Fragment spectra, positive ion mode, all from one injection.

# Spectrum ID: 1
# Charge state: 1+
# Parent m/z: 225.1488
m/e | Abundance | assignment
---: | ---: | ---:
147.117 | 100 | C11H15+ (loss of C2H6O3)
151.112 | 90 | C10H15O+ (loss of C3H6O2)
225.149 | 81 | C13H21O3+ precursor
133.101 | 54 | C10H13+ (loss of C3H8O3)
207.136 | 54 | C13H19O2+ (loss of H2O)
193.123 | 47 | C12H17O2+ (loss of CH4O)
169.088 | 37 | 
175.116 | 16 | 
165.125 | 15 | 
105.071 | 12 | C8H9+ (loss of C5H12O3)
ID: Ion C13H21O3+, likely [M+H]+ of C13H20O3; structure open. tR 283 s.
Chance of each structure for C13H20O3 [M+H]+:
- 0.41 Methyl jasmonate, CCC=CCC1C(=O)CCC1CC(=O)OC
- 0.59 something else

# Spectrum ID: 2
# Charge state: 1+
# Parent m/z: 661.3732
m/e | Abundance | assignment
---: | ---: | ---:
331.188 | 100 | C20H27O4+
285.183 | 97 | C19H25O2+
215.106 | 32 | C14H15O2+
303.196 | 30 | C19H27O3+
267.167 | 27 | 
332.183 | 15 | 
242.124 | 14 | 
173.057 | 12 | 
191.108 | 12 | C12H15O2+
197.097 | 10 | C14H13O+
ID: The ion is C40H53O8+. tR 326 s.

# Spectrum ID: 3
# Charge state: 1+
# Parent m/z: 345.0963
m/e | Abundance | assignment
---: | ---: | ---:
345.097 | 100 | C18H17O7+ precursor
330.073 | 40 | 
284.066 | 29 | 
312.062 | 21 | 
269.044 | 4 | C15H9O5+ (loss of C3H8O2)
286.042 | 3 | 
241.057 | 3 | 
301.064 | 3 | 
330.131 | 3 | 
282.965 | 2 | 
ID: Ion C18H17O7+, likely [M+H]+ of C18H16O7; structure open. tR 264 s.
Chance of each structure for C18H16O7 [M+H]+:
- 0.50 Cirsilineol, COc1cc(-c2cc(=O)c3c(O)c(OC)c(OC)cc3o2)ccc1O
- 0.31 Eupatorin, COc1ccc(-c2cc(=O)c3c(O)c(OC)c(OC)cc3o2)cc1O
- 0.19 something else

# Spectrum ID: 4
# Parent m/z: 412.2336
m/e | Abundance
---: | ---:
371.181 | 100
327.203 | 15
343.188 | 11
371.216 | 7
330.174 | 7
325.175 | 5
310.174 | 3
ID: No annotation. tR 319 s.

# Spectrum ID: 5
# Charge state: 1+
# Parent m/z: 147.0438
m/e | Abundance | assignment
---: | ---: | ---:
147.044 | 100 | C9H7O2+ precursor
119.049 | 38 | C8H7O+ (loss of CO)
91.054 | 15 | C7H7+ (loss of C2O2)
120.078 | 2 | 
ID: The ion is C9H7O2+. tR 309 s.

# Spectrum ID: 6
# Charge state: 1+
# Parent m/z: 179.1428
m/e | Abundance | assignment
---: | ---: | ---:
179.142 | 100 | C12H19O+ precursor
161.131 | 44 | C12H17+ (loss of H2O)
133.100 | 14 | C10H13+ (loss of C2H6O)
119.084 | 12 | C9H11+ (loss of C3H8O)
95.084 | 10 | 
105.070 | 9 | C8H9+ (loss of C4H10O)
93.069 | 6 | C7H9+ (loss of C5H10O)
135.116 | 6 | C10H15+ (loss of C2H4O)
81.069 | 4 | C6H9+ (loss of C6H10O)
177.127 | 3 | 
ID: The ion is C12H19O+. tR 243 s.

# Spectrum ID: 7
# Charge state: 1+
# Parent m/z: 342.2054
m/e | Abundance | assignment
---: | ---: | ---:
342.208 | 100 | C21H28NO3+ precursor
302.187 | 73 | 
231.100 | 24 | C14H15O3+ (loss of C7H13N)
246.123 | 22 | 
233.117 | 19 | C14H17O3+ (loss of C7H11N)
287.163 | 12 | C18H23O3+ (loss of C3H5N)
324.194 | 9 | C21H26NO2+ (loss of H2O)
217.080 | 8 | 
220.110 | 7 | 
273.151 | 7 | 
ID: Level 4: C21H28NO3+. tR 280 s.

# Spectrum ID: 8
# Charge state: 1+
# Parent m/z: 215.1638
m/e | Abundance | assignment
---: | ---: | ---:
179.142 | 100 | C12H19O+ (loss of 2 H2O)
197.153 | 93 | C12H21O2+ (loss of H2O)
161.132 | 81 | C12H17+ (loss of 3 H2O)
95.086 | 67 | C7H11+ (loss of C5H12O3)
135.117 | 32 | C10H15+ (loss of C2H8O3)
133.101 | 27 | C10H13+ (loss of C2H10O3)
93.069 | 17 | C7H9+ (loss of C5H14O3)
215.163 | 15 | C12H23O3+ precursor
85.067 | 13 | 
81.073 | 10 | 
ID: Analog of 3-hydroxylauric acid (CCCCCCCCCC(O)CC(=O)O); mass difference -2.0157, -H2. Likely C12H22O3, observed as [M+H]+. The scaffold is a hypothesis. tR 243 s.

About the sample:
Sample origin: Rosmarinus officinalis
Instrument: Maxis II qTOF
Setting: plant zone 2
Material: leaf
Method: Maxis II qTOF
Data set: Rosmarinus officinalis - Rosemary plant - 3D molecular cartography
Accession: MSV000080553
